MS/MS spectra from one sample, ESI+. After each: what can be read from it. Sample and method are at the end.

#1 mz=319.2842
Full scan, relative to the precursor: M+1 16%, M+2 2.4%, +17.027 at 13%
319.2829;7%(C18H39O4+ precursor) 181.8085;7% 171.1610;6% 165.9625;7% 140.9566;6% 103.0748;100%(C5H11O2+) 97.1007;10%(C7H13+) 85.1008;62%(C6H13+) 83.0852;27%(C6H11+)
-> Likely formula C18H38O4 ([M+H]+, ion C18H39O4+). RT 6.8 min. CE 27.
Ranked candidates for C18H38O4 [M+H]+: 1-[2-[2-(2-methoxyethoxy)ethoxy]ethoxy]undecane, CCCCCCCCCCCOCCOCCOCCOC (11%); not listed (89%)

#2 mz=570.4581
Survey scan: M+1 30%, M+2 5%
528.8095;5% 509.6138;5% 479.9638;4% 406.9148;4% 371.2244;25%(C16H35O9+) 368.1583;4% 213.0382;4% 177.1112;26%(C8H17O4+) 164.9194;35% 133.0851;100%(C6H13O3+)
107.8980;4% 89.0592;66%(C4H9O2+) 86.9134;5%
-> Likely formula C29H60O9 ([M+NH4]+, ion C29H64NO9+). RT 6.8 min. CE 27.
Ranked candidates for C29H60O9 [M+NH4]+: CCCCCCCCCCCC(C)OCCOCCOCCOCCOCCOCCOCCOCCO (26%); CCCCCCCCCCCCCOCCOCCOCCOCCOCCOCCOCCOCCO (14%); CCCCCCCCCCC(CC)OCCOCCOCCOCCOCCOCCOCCOCCO (in silico) (4%); CCCCCCC(CCCCCC)OCCOCCOCCOCCOCCOCCOCCOCCO (in silico) (3%); not listed (53%)

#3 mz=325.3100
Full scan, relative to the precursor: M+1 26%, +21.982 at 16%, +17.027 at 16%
325.3090;43%(C21H41O2+ precursor) 293.2098;53% 163.1469;11%(C12H19+) 149.1319;24%(C11H17+) 135.1163;31%(C10H15+) 125.0954;16%(C8H13O+) 123.1164;33%(C9H15+) 121.1005;27%(C9H13+) 111.1163;16%(C8H15+) 109.1007;62%(C8H13+)
99.0799;18%(C6H11O+) 97.1009;29%(C7H13+) 95.0851;100%(C7H11+) 85.1007;18%(C6H13+) 83.0851;25%(C6H11+) 81.0696;45%(C6H9+)
-> Composition C21H41O2+; not identified further. RT 6.7 min. CE 27.

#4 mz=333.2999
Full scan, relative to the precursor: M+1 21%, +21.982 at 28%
202.8237;10% 139.8619;11% 117.0902;17%(C6H13O2+) 85.1007;100%(C6H13+)
-> Composition C19H41O4+; not identified further. RT 6.8 min. CE 27.
Ranked candidates for C19H40O4 [M+H]+: 2-[2-[2-(2-propylheptoxy)propoxy]propoxy]propan-1-ol, CCCCCC(CCC)COC(C)COC(C)COC(C)CO (12%); 2-[2-(2-decoxypropoxy)propoxy]propan-1-ol, CCCCCCCCCCOC(C)COC(C)COC(C)CO (5%); 2-[2-(2-tridecoxyethoxy)ethoxy]ethanol, CCCCCCCCCCCCCOCCOCCOCCO (4%); not listed (79%)

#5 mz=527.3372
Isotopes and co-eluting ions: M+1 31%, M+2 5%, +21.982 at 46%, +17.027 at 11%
153.0899;3% 147.0795;4%(C10H11O+) 133.1003;100%(C10H13+) 91.0537;5%(C7H7+)
-> Likely formula C32H46O6 ([M+H]+, ion C32H47O6+). RT 6.8 min. CE 27.

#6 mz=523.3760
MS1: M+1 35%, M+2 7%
523.3724;23%(C32H52NaO4+ precursor) 463.3516;100%(C30H48NaO2+ loss of C2H4O2) 455.3309;6% 185.0756;3% 184.0722;15%(C9H12O4+•) 159.0405;4% 104.1063;2%
-> Likely formula C32H52O4 ([M+Na]+, ion C32H52NaO4+). RT 6.7 min. CE 27.

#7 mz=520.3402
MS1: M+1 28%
520.3337;3%(C26H51NO7P+ precursor) 502.3267;3% 309.2763;6%(C20H37O2+) 184.0721;100%(C5H15NO4P+) 148.8481;3% 148.8373;3% 104.1064;12%(C5H14NO+) 89.0590;3% 86.0958;3%
-> Fragments are those of a lysophosphatidylcholine. Mass fits LPC 18:2, C26H50NO7P, as [M+H]+. Double-bond position and branching are not determined. RT 6.8 min. CE 27.

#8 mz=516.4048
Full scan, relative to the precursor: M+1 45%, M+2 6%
229.1948;24%(C17H25+) 227.1781;28%(C17H23+) 215.1782;29%(C16H23+) 201.1633;45%(C15H21+) 199.1472;36%(C15H19+) 189.1630;65%(C14H21+) 187.1472;37%(C14H19+) 175.1474;26%(C13H19+) 173.1318;51%(C13H17+) 163.1475;30%(C12H19+)
161.1317;53%(C12H17+) 159.1159;92%(C12H15+) 149.1318;69%(C11H17+) 147.1160;91%(C11H15+) 145.1005;52%(C11H13+) 135.1164;68%(C10H15+) 133.1006;64%(C10H13+) 123.1163;47%(C9H15+) 121.1005;82%(C9H13+) 119.0847;78%(C9H11+)
109.1007;81%(C8H13+) 107.0851;80%(C8H11+) 105.0694;61%(C8H9+) 97.0642;23%(C6H9O+) 95.0850;100%(C7H11+) 95.0487;34%(C6H7O+) 93.0695;42%(C7H9+) 81.0694;91%(C6H9+)
-> Composition C32H54NO4+; not identified further. RT 6.7 min. CE 27.

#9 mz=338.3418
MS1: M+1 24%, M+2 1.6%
338.3397;60%(C22H44NO+ precursor) 321.3129;37%(C22H41O+ loss of NH3) 303.3022;53%(C22H39+ loss of H2O + NH3) 191.1780;15% 177.1625;18%(C13H21+) 163.1470;32%(C12H19+) 149.1316;52%(C11H17+) 139.1107;17%(C9H15O+) 135.1160;65%(C10H15+) 128.1059;17%(C7H14NO+)
125.1315;17%(C9H17+) 125.0952;20%(C8H13O+) 123.1160;30%(C9H15+) 121.1004;51%(C9H13+) 114.0907;38%(C6H12NO+) 111.1162;53%(C8H15+) 111.0798;39%(C7H11O+) 109.1006;54%(C8H13+) 107.0849;25%(C8H11+) 100.0751;36%(C5H10NO+)
97.1007;100%(C7H13+) 97.0644;24%(C6H9O+) 95.0850;67%(C7H11+) 93.0692;19%(C7H9+) 86.0594;14%(C4H8NO+) 85.1005;18%(C6H13+) 83.0851;75%(C6H11+) 81.0695;43%(C6H9+)
-> Composition C22H44NO+; not identified further. Possibly formed in the source. RT 6.8 min. CE 27.

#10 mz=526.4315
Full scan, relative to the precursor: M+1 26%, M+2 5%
461.5626;5% 407.9464;5% 327.1989;35%(C14H31O8+) 284.2924;5%(C18H38NO+) 283.2614;4%(C18H35O2+) 270.2402;5%(C16H32NO2+) 256.2618;11%(C16H34NO+) 247.8826;4% 246.0509;4% 239.1474;6%(C10H23O6+)
177.1110;24% 133.0851;100% 89.0593;68%
-> Likely formula C27H56O8 ([M+NH4]+, ion C27H60NO8+). Likely class: Organooxygen compounds. RT 6.7 min. CE 27.
Ranked candidates for C27H56O8 [M+NH4]+: CCCCCCCCCCCCCOCCOCCOCCOCCOCCOCCOCCO (19%); CCCCCCCCCCCC(C)OCCOCCOCCOCCOCCOCCOCCO (in silico) (10%); not listed (71%)

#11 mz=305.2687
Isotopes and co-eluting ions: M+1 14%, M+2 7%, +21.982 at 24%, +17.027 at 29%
287.7128;4% 183.0130;4% 133.9425;4% 89.0592;100% 85.1006;12%(C6H13+) 83.0853;5%(C6H11+)
-> Likely formula C17H36O4 ([M+H]+, ion C17H37O4+). RT 6.8 min. CE 27.
Ranked candidates for C17H36O4 [M+H]+: CCCCCCCCCCOCCOCCOCC(C)O (in silico) (17%); CCCCCCCCCCOCCOCCOCCCO (in silico) (3%); not listed (80%)

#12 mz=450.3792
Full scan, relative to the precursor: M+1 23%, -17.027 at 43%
415.3387;33%(C24H47O5+ loss of H2O + NH3) 341.3024;100%(C21H41O3+) 285.2767;2% 283.2608;3% 267.2661;16% 249.2555;3% 149.0797;3% 137.1315;4% 131.0694;15%(C6H11O3+) 123.1159;6%(C9H15+)
111.1159;5%(C8H15+) 109.1006;6%(C8H13+) 97.1006;8%(C7H13+) 95.0850;10%(C7H11+) 85.1004;4%(C6H13+) 83.0848;4% 81.0694;5%(C6H9+) 75.0437;8%(C3H7O2+)
-> Likely formula C24H48O6 ([M+NH4]+, ion C24H52NO6+). Likely class: Glycerolipids. RT 6.8 min. CE 27.
Ranked candidates for C24H48O6 [M+NH4]+: 3-(2,3-Dihydroxypropoxy)-2-hydroxypropyl stearate, CCCCCCCCCCCCCCCCCC(=O)OCC(O)COCC(O)CO (49%); CCCCCCCCCCCCCCCCCC(=O)OC(CO)COCC(O)CO (9%); CC(C)CCCCCCCCCCCCCCC(=O)OCC(O)COCC(O)CO (7%); [2-(2,3-dihydroxypropoxy)-3-hydroxypropyl] octadecanoate, CCCCCCCCCCCCCCCCCC(=O)OCC(CO)OCC(O)CO (4%); not listed (31%)

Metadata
Sample origin: Helicoverpa armigera
Acquired on: Thermo Fusion Tribrid Orbitrap
Run details: method: positive mode; time: mid response (12-24 h); material: whole larvae; treatment: artificial diet (control); medium: artificial diet; sample source: Mid
Data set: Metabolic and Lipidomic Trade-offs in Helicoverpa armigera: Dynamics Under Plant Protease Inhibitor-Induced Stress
